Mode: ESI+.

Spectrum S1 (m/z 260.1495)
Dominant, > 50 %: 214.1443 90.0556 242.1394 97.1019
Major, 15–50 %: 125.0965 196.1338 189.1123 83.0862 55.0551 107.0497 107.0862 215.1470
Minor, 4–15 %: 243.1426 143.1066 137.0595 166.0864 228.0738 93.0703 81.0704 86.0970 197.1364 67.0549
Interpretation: C12H22NO5+; most likely C12H21NO5 as [M+H]+. No structure assigned. Likely class: Carboxylic acids and derivatives. Retention time: 9.6 min.
Chance of each structure for C12H21NO5 [M+H]+: CC(NC(=O)CCCCCCCC(=O)O)C(=O)O (in silico) (20%); something else (80%)
Peak assignments: 55.0551: C4H7+; 67.0549: C5H7+ loss of C7H15NO5; 81.0704: C6H9+ loss of C6H13NO5; 83.0862: C6H11+ loss of C6H11NO5; 86.0970: C5H12N+ loss of C7H10O5; 90.0556: C3H8NO2+ loss of C9H14O3; 93.0703: C7H9+ loss of C5H13NO5; 97.1019: C7H13+ loss of C5H9NO5; 107.0497: C7H7O+ loss of C5H15NO4; 107.0862: C8H11+ loss of C4H11NO5; 125.0965: C8H13O+ loss of C4H9NO4; 137.0595: C8H9O2+ loss of C4H13NO3; 143.1066: C8H15O2+ loss of C4H7NO3; 166.0864: C9H12NO2+ loss of C3H10O3; 189.1123: C9H17O4+ loss of C3H5NO; 196.1338: C11H18NO2+ loss of CH2O2 + H2O; 214.1443: C11H20NO3+ loss of CH2O2; 242.1394: C12H20NO4+ loss of H2O

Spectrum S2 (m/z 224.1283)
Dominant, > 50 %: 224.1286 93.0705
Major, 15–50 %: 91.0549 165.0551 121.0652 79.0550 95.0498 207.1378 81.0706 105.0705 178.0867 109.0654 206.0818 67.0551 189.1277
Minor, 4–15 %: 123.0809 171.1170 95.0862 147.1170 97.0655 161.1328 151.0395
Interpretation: Ion formula C12H18NO3+; adduct and structure open. Retention time: 9.6 min.
Peak assignments: 67.0551: C5H7+ loss of C7H11NO3; 79.0550: C6H7+ loss of C6H11NO3; 81.0706: C6H9+ loss of C6H9NO3; 91.0549: C7H7+ loss of C5H11NO3; 93.0705: C7H9+ loss of C5H9NO3; 95.0498: C6H7O+ loss of C6H11NO2; 95.0862: C7H11+ loss of C5H7NO3; 97.0655: C6H9O+ loss of C6H9NO2; 105.0705: C8H9+ loss of C4H9NO3; 109.0654: C7H9O+ loss of C5H9NO2; 121.0652: C8H9O+ loss of C4H9NO2; 123.0809: C8H11O+ loss of C4H7NO2; 147.1170: C11H15+ loss of CH3NO3; 151.0395: C8H7O3+ loss of C4H11N; 165.0551: C9H9O3+ loss of C3H9N; 178.0867: C10H12NO2+ loss of C2H6O; 224.1286: C12H18NO3+ precursor

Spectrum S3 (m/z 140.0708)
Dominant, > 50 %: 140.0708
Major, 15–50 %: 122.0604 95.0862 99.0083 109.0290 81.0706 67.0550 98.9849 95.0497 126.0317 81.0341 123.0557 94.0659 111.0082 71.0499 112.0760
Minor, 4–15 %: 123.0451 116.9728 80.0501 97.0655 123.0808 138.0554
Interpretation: Ion formula C7H10NO2+; adduct and structure open. Retention time: 9.2 min.
Peak assignments: 67.0550: C5H7+ loss of C2H3NO2; 71.0499: C4H7O+ loss of C3H3NO; 80.0501: C5H6N+ loss of C2H4O2; 81.0341: C5H5O+ loss of C2H5NO; 81.0706: C6H9+ loss of CHNO2; 94.0659: C6H8N+ loss of CH2O2; 95.0497: C6H7O+ loss of CH3NO; 97.0655: C6H9O+ loss of HNCO; 109.0290: C6H5O2+ loss of CH5N; 112.0760: C6H10NO+ loss of CO; 122.0604: C7H8NO+ loss of H2O; 123.0451: C7H7O2+ loss of NH3; 140.0708: C7H10NO2+ precursor

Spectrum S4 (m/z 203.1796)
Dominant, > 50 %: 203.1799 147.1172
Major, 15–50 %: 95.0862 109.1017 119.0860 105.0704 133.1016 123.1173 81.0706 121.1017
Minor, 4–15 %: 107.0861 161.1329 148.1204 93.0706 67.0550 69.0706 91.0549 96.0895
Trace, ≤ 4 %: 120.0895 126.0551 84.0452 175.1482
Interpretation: Ion formula C15H23+; adduct and structure open. Retention time: 9.5 min.
Peak assignments: 67.0550: C5H7+ loss of C10H16; 69.0706: C5H9+ loss of C10H14; 81.0706: C6H9+ loss of C9H14; 91.0549: C7H7+ loss of C8H16; 93.0706: C7H9+ loss of C8H14; 95.0862: C7H11+ loss of C8H12; 105.0704: C8H9+ loss of C7H14; 107.0861: C8H11+ loss of C7H12; 109.1017: C8H13+ loss of C7H10; 119.0860: C9H11+ loss of C6H12; 121.1017: C9H13+ loss of C6H10; 123.1173: C9H15+ loss of C6H8; 133.1016: C10H13+ loss of C5H10; 147.1172: C11H15+ loss of C4H8; 161.1329: C12H17+ loss of C3H6; 175.1482: C13H19+ loss of C2H4; 203.1799: C15H23+ precursor

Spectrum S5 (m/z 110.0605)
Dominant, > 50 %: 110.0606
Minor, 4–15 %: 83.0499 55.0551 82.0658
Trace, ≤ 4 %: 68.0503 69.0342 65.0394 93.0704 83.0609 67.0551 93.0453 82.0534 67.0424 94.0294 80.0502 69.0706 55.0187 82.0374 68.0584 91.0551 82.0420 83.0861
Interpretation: Ion formula C6H8NO+; adduct and structure open. Retention time: 9.7 min.
Peak assignments: 55.0187: C3H3O+ loss of C3H5N; 55.0551: C4H7+ loss of C2HNO; 65.0394: C5H5+ loss of CH3NO; 67.0551: C5H7+ loss of HNCO; 68.0503: C4H6N+ loss of C2H2O; 69.0342: C4H5O+ loss of C2H3N; 80.0502: C5H6N+ loss of CH2O; 82.0658: C5H8N+ loss of CO; 83.0499: C5H7O+ loss of HCN; 94.0294: C5H4NO+ loss of CH4; 110.0606: C6H8NO+ precursor

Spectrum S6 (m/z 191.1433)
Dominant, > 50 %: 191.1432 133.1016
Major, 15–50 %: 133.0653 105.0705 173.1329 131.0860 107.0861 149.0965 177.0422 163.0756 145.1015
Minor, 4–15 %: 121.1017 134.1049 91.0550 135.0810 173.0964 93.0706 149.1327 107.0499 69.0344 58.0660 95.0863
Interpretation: Ion formula C13H19O+; adduct and structure open. Retention time: 9.1 min.
Peak assignments: 69.0344: C4H5O+ loss of C9H14; 91.0550: C7H7+ loss of C6H12O; 93.0706: C7H9+ loss of C6H10O; 95.0863: C7H11+ loss of C6H8O; 105.0705: C8H9+ loss of C5H10O; 107.0499: C7H7O+ loss of C6H12; 107.0861: C8H11+ loss of C5H8O; 121.1017: C9H13+ loss of C4H6O; 131.0860: C10H11+ loss of C3H8O; 133.0653: C9H9O+ loss of C4H10; 133.1016: C10H13+ loss of C3H6O; 135.0810: C9H11O+ loss of C4H8; 145.1015: C11H13+ loss of C2H6O; 149.0965: C10H13O+ loss of C3H6; 149.1327: C11H17+ loss of C2H2O; 173.1329: C13H17+ loss of H2O; 191.1432: C13H19O+ precursor

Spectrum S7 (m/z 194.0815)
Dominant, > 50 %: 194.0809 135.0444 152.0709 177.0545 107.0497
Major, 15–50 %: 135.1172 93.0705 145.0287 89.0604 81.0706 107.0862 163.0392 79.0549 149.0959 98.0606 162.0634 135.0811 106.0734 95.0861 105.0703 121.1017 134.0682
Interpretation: Ion formula C10H12NO3+; adduct and structure open. Retention time: 9.1 min.
Peak assignments: 79.0549: C6H7+ loss of C4H5NO3; 81.0706: C6H9+ loss of C4H3NO3; 89.0604: C4H9O2+ loss of C6H3NO; 93.0705: C7H9+ loss of C3H3NO3; 95.0861: C7H11+ loss of C3HNO3; 98.0606: C5H8NO+ loss of C5H4O2; 105.0703: C8H9+ loss of C2H3NO3; 107.0497: C7H7O+ loss of C3H5NO2; 107.0862: C8H11+ loss of C2HNO3; 135.0444: C8H7O2+ loss of C2H5NO; 135.0811: C9H11O+ loss of CHNO2; 145.0287: C9H5O2+ loss of CH7NO; 152.0709: C8H10NO2+ loss of C2H2O; 163.0392: C9H7O3+ loss of CH5N; 177.0545: C10H9O3+ loss of NH3; 194.0809: C10H12NO3+ precursor

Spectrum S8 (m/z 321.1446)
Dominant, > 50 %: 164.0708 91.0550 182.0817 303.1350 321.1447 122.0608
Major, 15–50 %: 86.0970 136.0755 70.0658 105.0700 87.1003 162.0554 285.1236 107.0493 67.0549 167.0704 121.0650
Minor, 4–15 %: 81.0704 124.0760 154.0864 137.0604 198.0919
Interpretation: Best ion formula, uncertain: C16H21N2O5+. Retention time: 8.9 min.
Peak assignments: 67.0549: C5H7+; 70.0658: C4H8N+; 81.0704: C6H9+; 86.0970: C5H12N+; 91.0550: C7H7+; 105.0700: C8H9+; 107.0493: C7H7O+; 121.0650: C8H9O+; 122.0608: C7H8NO+ loss of C9H13NO4; 124.0760: C7H10NO+ loss of C9H11NO4; 136.0755: C8H10NO+ loss of C8H11NO4; 137.0604: C8H9O2+ loss of C8H12N2O3; 154.0864: C8H12NO2+ loss of C8H9NO3; 162.0554: C9H8NO2+ loss of C7H13NO3; 164.0708: C9H10NO2+ loss of C7H11NO3; 167.0704: C9H11O3+ loss of C7H10N2O2; 182.0817: C9H12NO3+ loss of C7H9NO2; 198.0919: C13H12NO+ loss of C3H9NO4; 285.1236: C16H17N2O3+ loss of 2 H2O; 303.1350: C16H19N2O4+ loss of H2O; 321.1447: C16H21N2O5+ precursor

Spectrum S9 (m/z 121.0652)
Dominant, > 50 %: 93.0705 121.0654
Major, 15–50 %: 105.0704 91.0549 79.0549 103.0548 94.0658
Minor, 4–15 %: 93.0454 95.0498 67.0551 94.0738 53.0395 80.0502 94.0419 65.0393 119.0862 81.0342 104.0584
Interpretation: Ion formula C8H9O+; adduct and structure open. Retention time: 9.2 min.
Peak assignments: 53.0395: C4H5+ loss of C4H4O; 65.0393: C5H5+ loss of C3H4O; 67.0551: C5H7+ loss of C3H2O; 79.0549: C6H7+ loss of C2H2O; 81.0342: C5H5O+ loss of C3H4; 91.0549: C7H7+ loss of CH2O; 93.0705: C7H9+ loss of CO; 95.0498: C6H7O+ loss of C2H2; 103.0548: C8H7+ loss of H2O; 121.0654: C8H9O+ precursor

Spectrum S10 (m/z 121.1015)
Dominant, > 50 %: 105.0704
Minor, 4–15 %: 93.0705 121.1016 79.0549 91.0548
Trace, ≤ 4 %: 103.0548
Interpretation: Ion formula C9H13+; adduct and structure open. Likely class: Benzene and substituted derivatives. Retention time: 9.3 min.
Peak assignments: 79.0549: C6H7+ loss of C3H6; 91.0548: C7H7+ loss of C2H6; 93.0705: C7H9+ loss of C2H4; 105.0704: C8H9+ loss of CH4; 121.1016: C9H13+ precursor

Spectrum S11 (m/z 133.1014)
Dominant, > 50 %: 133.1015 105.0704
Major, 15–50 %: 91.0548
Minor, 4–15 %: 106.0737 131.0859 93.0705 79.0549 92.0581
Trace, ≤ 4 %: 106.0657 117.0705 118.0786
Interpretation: Ion formula C10H13+; adduct and structure open. Likely class: Benzene and substituted derivatives. Retention time: 9.3 min.
Peak assignments: 79.0549: C6H7+ loss of C4H6; 91.0548: C7H7+ loss of C3H6; 93.0705: C7H9+ loss of C3H4; 105.0704: C8H9+ loss of C2H4; 133.1015: C10H13+ precursor

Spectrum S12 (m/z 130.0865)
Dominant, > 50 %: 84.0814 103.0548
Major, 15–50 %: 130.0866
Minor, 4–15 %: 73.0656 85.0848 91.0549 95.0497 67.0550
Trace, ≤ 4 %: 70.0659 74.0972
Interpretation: C6H12NO2+; most likely C6H11NO2 as [M+H]+. No structure assigned. Retention time: 9.4 min.
Peak assignments: 67.0550: C5H7+ loss of CH5NO2; 73.0656: C4H9O+ loss of C2H3NO; 84.0814: C5H10N+ loss of CH2O2; 95.0497: C6H7O+ loss of H2O + NH3; 130.0866: C6H12NO2+ precursor

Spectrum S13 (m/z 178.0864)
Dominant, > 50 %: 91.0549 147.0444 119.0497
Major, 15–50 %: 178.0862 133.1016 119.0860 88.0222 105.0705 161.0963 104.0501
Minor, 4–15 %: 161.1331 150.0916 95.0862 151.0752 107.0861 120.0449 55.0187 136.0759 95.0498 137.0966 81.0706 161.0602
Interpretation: Ion formula C10H12NO2+; adduct and structure open. Retention time: 9.4 min.
Chance of each structure for C10H13NO3 [M+H-H2O]+: Tyrosine methyl ester, COC(=O)C(N)Cc1ccc(O)cc1 (4%); N-Methyltyrosine, CNC(Cc1ccc(O)cc1)C(=O)O (4%); N-Acetyldopamine, CC(=O)NCCc1ccc(O)c(O)c1 (3%); something else (89%)
Peak assignments: 55.0187: C3H3O+ loss of C7H9NO; 81.0706: C6H9+ loss of C4H3NO2; 91.0549: C7H7+ loss of C3H5NO2; 95.0498: C6H7O+ loss of C4H5NO; 95.0862: C7H11+ loss of C3HNO2; 104.0501: C7H6N+ loss of C3H6O2; 105.0705: C8H9+ loss of C2H3NO2; 107.0861: C8H11+ loss of C2HNO2; 119.0497: C8H7O+ loss of C2H5NO; 119.0860: C9H11+ loss of CHNO2; 120.0449: C7H6NO+ loss of C3H6O; 136.0759: C8H10NO+ loss of C2H2O; 147.0444: C9H7O2+ loss of CH5N; 150.0916: C9H12NO+ loss of CO; 151.0752: C9H11O2+ loss of HCN; 161.0602: C10H9O2+ loss of NH3; 178.0862: C10H12NO2+ precursor

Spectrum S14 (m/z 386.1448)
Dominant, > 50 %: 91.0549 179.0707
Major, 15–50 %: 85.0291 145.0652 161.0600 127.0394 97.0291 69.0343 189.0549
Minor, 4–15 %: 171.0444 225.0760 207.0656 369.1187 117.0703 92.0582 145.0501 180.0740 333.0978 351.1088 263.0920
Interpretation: C17H24NO9+; most likely C17H20O9 as [M+NH4]+. No structure assigned. Retention time: 9.3 min.
Peak assignments: 69.0343: C4H5O+; 85.0291: C4H5O2+; 91.0549: C7H7+; 97.0291: C5H5O2+; 117.0703: C9H9+; 127.0394: C6H7O3+; 145.0501: C6H9O4+; 145.0652: C10H9O+; 161.0600: C10H9O2+; 171.0444: C11H7O2+; 179.0707: C10H11O3+; 189.0549: C11H9O3+ loss of C6H15NO6; 207.0656: C11H11O4+ loss of C6H13NO5; 225.0760: C11H13O5+ loss of C6H11NO4; 263.0920: C14H15O5+ loss of C3H9NO4; 333.0978: C17H17O7+ loss of 2 H2O + NH3; 351.1088: C17H19O8+ loss of H2O + NH3; 369.1187: C17H21O9+ loss of NH3

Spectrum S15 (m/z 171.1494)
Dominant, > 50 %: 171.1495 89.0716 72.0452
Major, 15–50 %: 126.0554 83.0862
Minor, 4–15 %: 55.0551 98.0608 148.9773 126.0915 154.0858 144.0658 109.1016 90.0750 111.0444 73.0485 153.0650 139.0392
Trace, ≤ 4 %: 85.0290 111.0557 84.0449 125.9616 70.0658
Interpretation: C9H19N2O+; most likely C9H18N2O as [M+H]+. No structure assigned. Retention time: 9.1 min.
Chance of each structure for C9H18N2O [M+H]+: 3-Cyclohexyl-1,1-dimethylurea, CN(C)C(=O)NC1CCCCC1 (20%); something else (80%)
Peak assignments: 55.0551: C4H7+ loss of C5H12N2O; 72.0452: C3H6NO+ loss of C6H13N; 83.0862: C6H11+ loss of C3H8N2O; 89.0716: C3H9N2O+ loss of C6H10; 98.0608: C5H8NO+ loss of C4H11N; 109.1016: C8H13+ loss of CH6N2O; 126.0915: C7H12NO+ loss of C2H7N; 171.1495: C9H19N2O+ precursor

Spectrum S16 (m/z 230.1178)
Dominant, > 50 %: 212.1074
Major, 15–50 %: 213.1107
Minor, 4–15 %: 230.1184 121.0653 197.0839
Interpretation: C14H16NO2+; most likely C14H15NO2 as [M+H]+. No structure assigned. Retention time: 9.7 min.
Chance of each structure for C14H15NO2 [M+H]+: 4-[(2-hydroxy-2-phenylethyl)amino]phenol, Oc1ccc(NCC(O)c2ccccc2)cc1 (19%); something else (81%)
Peak assignments: 121.0653: C8H9O+ loss of C6H7NO; 212.1074: C14H14NO+ loss of H2O; 230.1184: C14H16NO2+ precursor

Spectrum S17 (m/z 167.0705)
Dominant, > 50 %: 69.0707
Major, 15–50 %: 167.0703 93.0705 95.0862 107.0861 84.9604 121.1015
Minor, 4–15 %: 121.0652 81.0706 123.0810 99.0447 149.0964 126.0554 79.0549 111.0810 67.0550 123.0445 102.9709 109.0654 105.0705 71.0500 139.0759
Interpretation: Ion formula C9H11O3+; adduct and structure open. Retention time: 9.3 min.
Peak assignments: 67.0550: C5H7+ loss of C4H4O3; 69.0707: C5H9+ loss of C4H2O3; 71.0500: C4H7O+ loss of C5H4O2; 79.0549: C6H7+ loss of C3H4O3; 81.0706: C6H9+ loss of C3H2O3; 93.0705: C7H9+ loss of C2H2O3; 95.0862: C7H11+ loss of C2O3; 99.0447: C5H7O2+ loss of C4H4O; 105.0705: C8H9+ loss of CH2O3; 109.0654: C7H9O+ loss of C2H2O2; 111.0810: C7H11O+ loss of C2O2; 121.0652: C8H9O+ loss of CH2O2; 123.0445: C7H7O2+ loss of C2H4O; 123.0810: C8H11O+ loss of CO2; 139.0759: C8H11O2+ loss of CO; 167.0703: C9H11O3+ precursor

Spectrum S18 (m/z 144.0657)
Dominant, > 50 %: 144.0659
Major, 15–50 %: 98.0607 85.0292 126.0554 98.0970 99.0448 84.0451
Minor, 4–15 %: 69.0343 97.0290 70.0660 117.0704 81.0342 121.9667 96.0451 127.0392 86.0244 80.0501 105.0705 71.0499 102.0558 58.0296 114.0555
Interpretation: Ion formula C6H10NO3+; adduct and structure open. Retention time: 9.5 min.
Peak assignments: 58.0296: C2H4NO+ loss of C4H6O2; 69.0343: C4H5O+ loss of C2H5NO2; 70.0660: C4H8N+ loss of C2H2O3; 71.0499: C4H7O+ loss of C2H3NO2; 80.0501: C5H6N+ loss of CH2O2 + H2O; 81.0342: C5H5O+ loss of CH5NO2; 84.0451: C4H6NO+ loss of C2H4O2; 85.0292: C4H5O2+ loss of C2H5NO; 86.0244: C3H4NO2+ loss of C3H6O; 96.0451: C5H6NO+ loss of CH4O2; 97.0290: C5H5O2+ loss of CH5NO; 98.0607: C5H8NO+ loss of CH2O2; 99.0448: C5H7O2+ loss of CH3NO; 102.0558: C4H8NO2+ loss of C2H2O; 114.0555: C5H8NO2+ loss of CH2O; 126.0554: C6H8NO2+ loss of H2O; 127.0392: C6H7O3+ loss of NH3; 144.0659: C6H10NO3+ precursor

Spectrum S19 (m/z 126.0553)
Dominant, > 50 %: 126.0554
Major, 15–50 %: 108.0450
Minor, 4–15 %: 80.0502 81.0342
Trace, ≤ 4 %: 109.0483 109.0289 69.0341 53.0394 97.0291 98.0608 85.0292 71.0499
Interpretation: Ion formula C6H8NO2+; adduct and structure open. Retention time: 9.5 min.
Peak assignments: 69.0341: C4H5O+ loss of C2H3NO; 80.0502: C5H6N+ loss of CH2O2; 81.0342: C5H5O+ loss of CH3NO; 108.0450: C6H6NO+ loss of H2O; 109.0289: C6H5O2+ loss of NH3; 126.0554: C6H8NO2+ precursor

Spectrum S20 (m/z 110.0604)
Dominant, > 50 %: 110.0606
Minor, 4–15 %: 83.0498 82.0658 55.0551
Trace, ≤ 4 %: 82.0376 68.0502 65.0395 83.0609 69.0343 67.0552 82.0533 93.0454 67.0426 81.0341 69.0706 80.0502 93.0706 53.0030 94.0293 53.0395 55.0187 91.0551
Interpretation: Ion formula C6H8NO+; adduct and structure open. Retention time: 9.0 min.
Peak assignments: 53.0030: C3HO+ loss of C3H7N; 53.0395: C4H5+ loss of C2H3NO; 55.0187: C3H3O+ loss of C3H5N; 55.0551: C4H7+ loss of C2HNO; 65.0395: C5H5+ loss of CH3NO; 67.0552: C5H7+ loss of HNCO; 68.0502: C4H6N+ loss of C2H2O; 69.0343: C4H5O+ loss of C2H3N; 80.0502: C5H6N+ loss of CH2O; 81.0341: C5H5O+ loss of CH3N; 82.0658: C5H8N+ loss of CO; 83.0498: C5H7O+ loss of HCN; 94.0293: C5H4NO+ loss of CH4; 110.0606: C6H8NO+ precursor

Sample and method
Organism: Cyrtopodium glutiniferum
Mass spectrometer: Q Exactive Plus
Preparation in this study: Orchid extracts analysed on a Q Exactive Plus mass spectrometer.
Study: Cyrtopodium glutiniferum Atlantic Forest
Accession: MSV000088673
